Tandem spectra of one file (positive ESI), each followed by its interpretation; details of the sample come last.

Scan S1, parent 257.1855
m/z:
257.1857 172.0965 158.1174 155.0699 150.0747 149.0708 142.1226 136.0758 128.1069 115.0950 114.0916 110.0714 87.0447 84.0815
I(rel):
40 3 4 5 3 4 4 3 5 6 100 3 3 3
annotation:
[C13H25N2O3+ (precursor)] - [C8H16NO2+ (loss of C5H9NO)] - - - [C8H16NO+] - [C7H14NO+] - [C6H12NO+] - - -
Identity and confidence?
Likely formula C13H24N2O3 ([M+H]+, ion C13H25N2O3+). Confidence 0.87. Eluted at 0.6 min.

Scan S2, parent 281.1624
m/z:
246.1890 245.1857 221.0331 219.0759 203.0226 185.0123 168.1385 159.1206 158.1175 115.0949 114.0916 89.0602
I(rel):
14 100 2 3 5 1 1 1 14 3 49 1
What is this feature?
Not annotated. Eluted at 0.8 min.

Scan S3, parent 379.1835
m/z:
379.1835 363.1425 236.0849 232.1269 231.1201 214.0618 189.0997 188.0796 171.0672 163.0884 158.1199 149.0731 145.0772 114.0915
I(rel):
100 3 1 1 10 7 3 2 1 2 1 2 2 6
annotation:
[C17H28N2NaO6+ (precursor)] - - - [C9H20NaO5+] - [C9H14N2NaO+] - [C11H9NO+•] - - - [C9H9N2+] [C6H12NO+]
What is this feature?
The ion is C17H28N2NaO6+. Another ion of the same compound would help confirm this. Confidence 0.92. Eluted at 2.5 min.

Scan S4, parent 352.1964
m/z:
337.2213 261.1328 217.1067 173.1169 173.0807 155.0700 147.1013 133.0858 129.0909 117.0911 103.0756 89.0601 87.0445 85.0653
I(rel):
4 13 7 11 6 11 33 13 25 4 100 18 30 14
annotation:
- [C12H21O6+ (loss of C3H9NO2)] [C10H17O5+] [C9H17O3+] [C8H13O4+] - [C7H15O3+] [C6H13O3+] [C7H13O2+] - [C5H11O2+] [C4H9O2+] [C4H7O2+] [C5H9O+]
What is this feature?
Tentative composition C15H30NO8+. Confidence 0.53. Eluted at 3.2 min.

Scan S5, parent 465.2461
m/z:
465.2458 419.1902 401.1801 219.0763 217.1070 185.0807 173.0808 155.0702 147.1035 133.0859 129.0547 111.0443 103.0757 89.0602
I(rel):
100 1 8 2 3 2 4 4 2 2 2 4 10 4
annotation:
[C20H42KO9+ (precursor)] - - - [C10H17O5+] [C9H13O4+] [C8H13O4+] - - [C6H13O3+] [C6H9O3+] [C6H7O2+] [C5H11O2+] [C4H9O2+]
Annotation?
Likely formula C20H42O9 ([M+K]+, ion C20H42KO9+). Another ion of the same compound would help confirm this. Confidence 0.93. Eluted at 3.5 min.

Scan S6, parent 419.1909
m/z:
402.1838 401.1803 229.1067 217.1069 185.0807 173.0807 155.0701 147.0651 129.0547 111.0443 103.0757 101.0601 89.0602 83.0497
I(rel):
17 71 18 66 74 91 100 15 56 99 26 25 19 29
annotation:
- [C19H29O9+ (loss of H2O)] [C11H17O5+] [C10H17O5+] [C9H13O4+] [C8H13O4+] - [C6H11O4+] [C6H9O3+] [C6H7O2+] [C5H11O2+] [C5H9O2+] [C4H9O2+] [C5H7O+]
Annotation?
Tentative composition C19H31O10+. Confidence 0.82. Eluted at 3.6 min.

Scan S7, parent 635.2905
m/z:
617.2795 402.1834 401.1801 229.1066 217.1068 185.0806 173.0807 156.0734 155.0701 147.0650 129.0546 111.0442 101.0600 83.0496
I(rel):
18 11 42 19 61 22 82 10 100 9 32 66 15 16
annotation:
[C29H45O14+ (loss of H2O)] - [C19H29O9+] [C11H17O5+] [C10H17O5+] [C9H13O4+] [C8H13O4+] - - [C6H11O4+] [C6H9O3+] [C6H7O2+] [C5H9O2+] [C5H7O+]
What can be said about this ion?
Tentative composition C29H47O15+. Confidence 0.90. Eluted at 4.4 min.

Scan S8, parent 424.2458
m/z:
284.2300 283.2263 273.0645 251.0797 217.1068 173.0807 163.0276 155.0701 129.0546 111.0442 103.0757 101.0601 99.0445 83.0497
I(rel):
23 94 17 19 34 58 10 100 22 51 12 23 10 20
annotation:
- [C17H31O3+] - - - [C8H13O4+] [C8H5NO3+•] - [C6H9O3+] [C6H7O2+] [C5H11O2+] [C5H9O2+] [C5H7O2+] [C5H7O+]
Best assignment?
LPE 14:1, C19H38NO7P, [M+H]+; lysophosphatidylethanolamine by its class-specific fragments. Eluted at 5.0 min.

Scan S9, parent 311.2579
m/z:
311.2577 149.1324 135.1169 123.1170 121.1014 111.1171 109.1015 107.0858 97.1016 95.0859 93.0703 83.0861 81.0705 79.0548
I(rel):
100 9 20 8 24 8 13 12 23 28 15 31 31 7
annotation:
[C19H35O3+ (precursor)] [C11H17+] [C10H15+] [C9H15+] [C9H13+] [C8H15+] [C8H13+] [C8H11+] [C7H13+] [C7H11+] [C7H9+] [C6H11+] [C6H9+] [C6H7+]
What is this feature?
The ion is C19H35O3+. Confidence 1.00. Eluted at 5.7 min.

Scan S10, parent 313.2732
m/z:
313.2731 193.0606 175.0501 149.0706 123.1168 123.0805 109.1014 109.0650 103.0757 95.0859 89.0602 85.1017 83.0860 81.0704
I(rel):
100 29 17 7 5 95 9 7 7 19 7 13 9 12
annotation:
[C19H37O3+ (precursor)] - - - [C9H15+] [C8H11O+] [C8H13+] [C7H9O+] [C5H11O2+] [C7H11+] - [C6H13+] [C6H11+] [C6H9+]
Identity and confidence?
The ion is C19H37O3+. Confidence 0.99. Eluted at 6.4 min.

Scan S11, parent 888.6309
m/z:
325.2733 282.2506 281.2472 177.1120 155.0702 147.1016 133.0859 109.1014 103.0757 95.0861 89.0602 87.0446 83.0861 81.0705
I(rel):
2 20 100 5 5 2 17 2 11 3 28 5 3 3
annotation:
- - [C18H33O2+] - - - - - [C5H11O2+] - - [C4H7O2+] - -
Annotation?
Ion C48H91NO11P+; neutral C48H87O11P, RDBE 6; structure open. Eluted at 7.3 min.

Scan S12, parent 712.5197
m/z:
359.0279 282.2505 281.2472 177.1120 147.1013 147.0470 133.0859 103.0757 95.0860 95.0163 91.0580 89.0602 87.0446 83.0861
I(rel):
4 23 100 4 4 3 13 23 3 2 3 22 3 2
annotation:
- - [C18H33O2+] - [C7H15O3+] - [C6H13O3+] [C5H11O2+] - - - [C4H9O2+] - -
Which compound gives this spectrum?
Likely formula C36H70O12 ([M+NH4]+, ion C36H74NO12+). Confidence 0.93. Eluted at 7.4 min.
Ranked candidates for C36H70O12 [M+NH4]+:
0.07 CCCCCCC(O)CC=CCCCCCCCC(=O)OCCOCCOCCOCCOCCOCCOCCOCCOCCO (in silico)
0.03 CCCCCCC=CCCCCCCCC(=O)OCCOCCOCCOCCOCCOCCOCCOCCOCCOCCO (in silico)
0.90 not listed

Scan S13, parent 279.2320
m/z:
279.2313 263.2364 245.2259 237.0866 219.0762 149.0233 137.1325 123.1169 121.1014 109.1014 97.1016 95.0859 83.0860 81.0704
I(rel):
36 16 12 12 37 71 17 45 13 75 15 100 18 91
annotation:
[C18H31O2+ (precursor)] - - - - - [C10H17+] [C9H15+] [C9H13+] [C8H13+] [C7H13+] [C7H11+] [C6H11+] [C6H9+]
What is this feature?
The ion is C18H31O2+. Confidence 1.00. Eluted at 7.4 min.

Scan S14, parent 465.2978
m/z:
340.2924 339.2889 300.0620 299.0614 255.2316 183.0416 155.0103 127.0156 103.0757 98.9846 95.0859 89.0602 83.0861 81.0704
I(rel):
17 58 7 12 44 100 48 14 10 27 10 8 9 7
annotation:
- [C21H39O3+] - - [C16H31O2+] [C5H12O5P+] [C3H8O5P+] [C2H8O4P+] [C5H11O2+] [H4O4P+] [C7H11+] [C4H9O2+] [C6H11+] [C6H9+]
Annotation?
Likely formula C23H45O7P ([M+H]+, ion C23H46O7P+). Likely class: Glycerophospholipids. Confidence 0.91. Eluted at 7.5 min.
Ranked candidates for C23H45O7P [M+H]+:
0.51 CCCCCCCCC=CCCCCCCCC(=O)OCC(O)COP(=O)(O)OCC
0.10 CCCCCCCCC=CCCCCCCCC(=O)OCC(O)COP(=O)(OC)OC
0.39 not listed

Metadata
Species: Homo sapiens
Instrument: Q Exactive
Preparation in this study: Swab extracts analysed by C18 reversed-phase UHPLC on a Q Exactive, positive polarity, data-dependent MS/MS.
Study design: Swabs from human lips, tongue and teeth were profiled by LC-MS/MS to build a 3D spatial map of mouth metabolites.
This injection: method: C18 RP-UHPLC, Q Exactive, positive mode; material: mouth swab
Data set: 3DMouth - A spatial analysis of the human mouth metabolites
